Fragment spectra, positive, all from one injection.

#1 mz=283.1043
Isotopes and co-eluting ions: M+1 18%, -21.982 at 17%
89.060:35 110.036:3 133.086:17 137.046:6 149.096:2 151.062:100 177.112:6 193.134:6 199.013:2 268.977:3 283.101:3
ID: Ion C11H15N4O5+, likely [M+H]+ of C11H14N4O5; structure open. (p = 0.72). Retention time: 3.6 min. CE 40.
Peaks:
- 89.060 C4H9O2+
- 137.046 C5H5N4O+
- 151.062 C6H7N4O+
Structure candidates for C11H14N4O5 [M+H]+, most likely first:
- 6-O-methylinosine, COc1ncnc2c1ncn2C1OC(CO)C(O)C1O, p=7%
- 1-Methylinosine, Cn1cnc2c(ncn2C2OC(CO)C(O)C2O)c1=O, p=6%
- other, p=87%

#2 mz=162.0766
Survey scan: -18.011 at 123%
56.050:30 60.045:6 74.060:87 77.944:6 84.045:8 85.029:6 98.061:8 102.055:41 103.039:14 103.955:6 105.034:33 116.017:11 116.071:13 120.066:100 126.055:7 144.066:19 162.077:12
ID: Ion C6H12NO4+, likely [M+H]+ of C6H11NO4; structure open. (p = 0.97). Retention time: 3.6 min. CE 40.
Peaks:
- 56.050 C3H6N+
- 60.045 C2H6NO+
- 74.060 C3H8NO+
- 84.045 C4H6NO+
- 85.029 C4H5O2+
- 98.061 C5H8NO+
- 102.055 C4H8NO2+
- 103.039 C4H7O3+
- 116.071 C5H10NO2+
- 120.066 C4H10NO3+
- 126.055 C6H8NO2+
- 144.066 C6H10NO3+
- 162.077 C6H12NO4+ (precursor)
Structure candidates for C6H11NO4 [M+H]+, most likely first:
- N-acetyl-threonine, CC(=O)NC(C(=O)O)C(C)O, p=34%
- other, p=66%

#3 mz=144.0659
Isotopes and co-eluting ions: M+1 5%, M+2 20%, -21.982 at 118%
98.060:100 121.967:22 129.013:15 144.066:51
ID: The ion is C6H10NO3+. (p = 0.92). Retention time: 3.6 min. CE 40.
Peaks:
- 98.060 C5H8NO+
- 144.066 C6H10NO3+ (precursor)

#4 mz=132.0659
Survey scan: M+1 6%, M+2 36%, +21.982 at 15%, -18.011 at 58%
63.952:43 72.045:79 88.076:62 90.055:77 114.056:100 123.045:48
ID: The ion is C5H10NO3+. (p = 1.00). Retention time: 3.7 min. CE 40.
Peaks:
- 72.045 C3H6NO+
- 88.076 C4H10NO+
- 90.055 C3H8NO2+
- 114.056 C5H8NO2+

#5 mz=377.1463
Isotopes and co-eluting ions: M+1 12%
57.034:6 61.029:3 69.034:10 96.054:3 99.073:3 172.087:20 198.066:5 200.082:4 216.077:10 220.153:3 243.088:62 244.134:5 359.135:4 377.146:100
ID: Level 2: Riboflavin | C17H20N4O6 | [M+H]+ | Cc1cc2nc3c(=O)[nH]c(=O)nc-3n(CC(O)C(O)C(O)CO)c2cc1C. Retention time: 3.7 min. CE 40.
Peaks:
- 57.034 C3H5O+
- 69.034 C4H5O+
- 172.087 C10H10N3+
- 198.066 C11H8N3O+
- 200.082 C11H10N3O+
- 243.088 C12H11N4O2+
- 359.135 C17H19N4O5+
- 377.146 C17H21N4O6+ (precursor)

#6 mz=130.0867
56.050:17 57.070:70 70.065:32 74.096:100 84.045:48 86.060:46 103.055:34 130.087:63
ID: The ion is C6H12NO2+. (p = 0.99). Retention time: 3.5 min. CE 40.
Peaks:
- 56.050 C3H6N+
- 57.070 C4H9+
- 70.065 C4H8N+
- 74.096 C4H12N+
- 84.045 C4H6NO+
- 86.060 C4H8NO+
- 130.087 C6H12NO2+ (precursor)

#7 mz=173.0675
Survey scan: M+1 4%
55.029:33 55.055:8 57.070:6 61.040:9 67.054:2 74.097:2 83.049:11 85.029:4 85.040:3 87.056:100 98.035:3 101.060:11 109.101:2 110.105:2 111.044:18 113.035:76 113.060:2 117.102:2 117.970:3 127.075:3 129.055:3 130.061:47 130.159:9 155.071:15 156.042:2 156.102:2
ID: Level 4: C5H9N4O3+. Retention time: 3.5 min. CE 40.
Peaks:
- 55.029 C2H3N2+
- 87.056 C3H7N2O+
- 113.035 C4H5N2O2+
- 130.061 C4H8N3O2+

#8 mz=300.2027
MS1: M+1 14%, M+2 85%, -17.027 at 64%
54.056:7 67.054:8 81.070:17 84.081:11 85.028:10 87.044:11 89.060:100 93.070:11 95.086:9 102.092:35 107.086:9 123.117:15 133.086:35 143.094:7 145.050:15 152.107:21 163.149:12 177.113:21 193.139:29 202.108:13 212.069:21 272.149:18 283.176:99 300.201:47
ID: The ion is C12H30NO7+. (p = 1.00). Retention time: 3.6 min. CE 40.
Peaks:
- 67.054 C5H7+
- 81.070 C6H9+
- 85.028 C4H5O2+
- 87.044 C4H7O2+
- 89.060 C4H9O2+
- 93.070 C7H9+
- 95.086 C7H11+
- 107.086 C8H11+
- 123.117 C9H15+
- 133.086 C6H13O3+
- 145.050 C6H9O4+
- 152.107 C9H14NO+
- 202.108 C9H16NO4+
- 283.176 C12H27O7+
- 300.201 C12H30NO7+ (precursor)

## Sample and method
MS platform: Thermo Q Exactive HF-X Orbitrap
Run type: pooled QC
Method: positive ion data-dependent MS/MS
This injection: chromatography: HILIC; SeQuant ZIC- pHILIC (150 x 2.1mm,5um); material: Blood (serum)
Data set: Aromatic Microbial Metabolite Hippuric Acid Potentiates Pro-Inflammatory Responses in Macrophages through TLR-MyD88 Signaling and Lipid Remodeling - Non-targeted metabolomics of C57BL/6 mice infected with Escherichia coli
